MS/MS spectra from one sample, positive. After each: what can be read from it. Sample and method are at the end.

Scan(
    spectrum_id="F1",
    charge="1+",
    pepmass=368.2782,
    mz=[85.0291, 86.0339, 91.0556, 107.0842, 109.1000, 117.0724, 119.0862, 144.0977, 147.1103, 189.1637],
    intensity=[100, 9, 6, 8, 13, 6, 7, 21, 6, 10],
    ann=["C4H5O2+", "", "", "", "C8H13+", "", "C9H11+", "", "", "C14H21+"]
)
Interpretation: Ion formula C21H38NO4+; adduct and structure open. Class: Fatty Acyls. Confidence 1.00. RT = 6.4 min

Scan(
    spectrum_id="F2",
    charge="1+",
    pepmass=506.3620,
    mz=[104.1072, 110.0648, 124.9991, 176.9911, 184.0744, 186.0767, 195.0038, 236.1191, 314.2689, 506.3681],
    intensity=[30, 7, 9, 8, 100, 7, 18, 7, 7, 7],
    ann=["C5H14NO+", "", "C2H6O4P+", "", "", "", "", "", "C18H36NO3+", ""]
)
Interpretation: Likely formula C26H52NO6P ([M+H]+, ion C26H53NO6P+). Class: Glycerophospholipids. Confidence 0.90. RT = 6.6 min

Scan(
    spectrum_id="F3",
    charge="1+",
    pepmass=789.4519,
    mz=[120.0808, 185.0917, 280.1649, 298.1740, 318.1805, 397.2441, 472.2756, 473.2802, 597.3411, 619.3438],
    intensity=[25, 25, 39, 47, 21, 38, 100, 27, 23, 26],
    ann=["", "C8H13N2O3+", "C14H22N3O3+", "", "C17H24N3O3+", "", "", "", "", ""]
)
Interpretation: Likely formula C38H60N8O10 ([M+H]+, ion C38H61N8O10+). Class: Polypeptides. Confidence 0.96. RT = 4.1 min

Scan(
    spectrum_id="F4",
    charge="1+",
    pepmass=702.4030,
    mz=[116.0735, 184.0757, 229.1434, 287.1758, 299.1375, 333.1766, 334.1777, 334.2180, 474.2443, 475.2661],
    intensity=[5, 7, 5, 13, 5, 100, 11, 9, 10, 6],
    ann=["", "C12H10NO+", "C13H17N4+", "C10H20FN8O+", "C13H15N8O+", "C22H22FN2+", "", "C23H28NO+", "C26H29FN7O+", ""]
)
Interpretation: Formula C41H48FN9O ([M+H]+), rings plus double bonds: 22. No structure assigned. RT = 5.9 min

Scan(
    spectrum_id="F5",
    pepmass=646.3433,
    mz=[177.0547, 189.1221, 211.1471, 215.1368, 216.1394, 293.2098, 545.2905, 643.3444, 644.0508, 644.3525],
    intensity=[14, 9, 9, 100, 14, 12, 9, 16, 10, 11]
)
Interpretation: No confident match or formula. RT = 5.0 min

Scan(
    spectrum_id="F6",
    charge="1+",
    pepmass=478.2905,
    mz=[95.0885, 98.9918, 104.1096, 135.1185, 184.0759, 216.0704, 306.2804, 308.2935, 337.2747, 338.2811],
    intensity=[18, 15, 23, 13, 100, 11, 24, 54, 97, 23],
    ann=["", "", "", "", "C12H10NO+", "", "C20H36NO+", "C20H38NO+", "C21H37O3+", "C17H41NO3P+"]
)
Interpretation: Ion formula C23H45NO7P+; adduct and structure open. Class: Glycerophospholipids. Confidence 1.00. RT = 6.4 min

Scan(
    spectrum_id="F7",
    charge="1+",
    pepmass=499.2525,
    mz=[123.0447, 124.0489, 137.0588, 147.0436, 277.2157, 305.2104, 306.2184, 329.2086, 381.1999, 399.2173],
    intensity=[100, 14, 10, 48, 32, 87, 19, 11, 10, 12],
    ann=["C7H7O2+", "", "C8H9O2+", "C9H7O2+", "C18H29O2+", "C19H29O3+", "C19H30O3+•", "", "", "C24H31O5+"]
)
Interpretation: Likely formula C25H38O10 ([M+H]+, ion C25H39O10+). Confidence 0.91. RT = 5.4 min

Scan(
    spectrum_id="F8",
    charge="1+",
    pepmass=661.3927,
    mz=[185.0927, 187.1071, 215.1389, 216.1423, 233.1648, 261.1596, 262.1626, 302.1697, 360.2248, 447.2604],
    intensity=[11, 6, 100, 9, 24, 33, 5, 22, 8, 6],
    ann=["C8H13N2O3+", "C8H15N2O3+", "C10H19N2O3+", "", "C14H21N2O+", "C15H21N2O2+", "", "", "C15H30N5O5+", "C23H35N4O5+"]
)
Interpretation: Likely formula C33H52N6O8 ([M+H]+, ion C33H53N6O8+). Class: Polypeptides. Confidence 0.96. RT = 4.0 min.
Possible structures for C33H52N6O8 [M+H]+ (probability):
- CC(C)CC(NC(=O)C(N)Cc1ccccc1)C(=O)NC(C(=O)NC(CO)C(=O)N1CCCC1C(=O)NC(C(=O)O)C(C)C)C(C)C (in silico), p=9%
- CCC(C)C(NC(=O)C(N)Cc1ccccc1)C(=O)NC(C(=O)NC(CO)C(=O)N1CCCC1C(=O)NC(C(=O)O)C(C)C)C(C)C (in silico), p=5%
- none of these, p=86%

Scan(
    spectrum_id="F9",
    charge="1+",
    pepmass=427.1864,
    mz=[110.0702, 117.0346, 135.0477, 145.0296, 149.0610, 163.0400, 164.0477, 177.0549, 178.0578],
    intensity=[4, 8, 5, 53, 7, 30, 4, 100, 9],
    ann=["", "C8H5O+", "", "C9H5O2+", "C9H9O2+", "", "", "C10H9O3+", ""]
)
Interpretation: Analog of Feruloylputrescine (COc1cc(C=CC(=O)NCCCCN)ccc1O); mass difference +162.0317, +C9H6O3. (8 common, 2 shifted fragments) That gives C23H26N2O6 ([M+H]+). The link is tentative. RT = 4.1 min

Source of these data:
Species: Mus musculus
Instrument: maXis
Preparation in this study: Frozen tissue extracted with methanol-water (7:3), sulfadimethoxine internal standard; reverse phase C18 LC, ESI positive, maXis Impact HD QTOF.
Method: C18 reverse phase, ESI positive, maXis Impact HD
Background: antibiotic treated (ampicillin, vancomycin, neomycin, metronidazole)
Treatment: vehicle gavage
Material: caecum
Health: healthy
Extract: methanol-water (7:3)
Study: Antibiotic Mice All Tissue
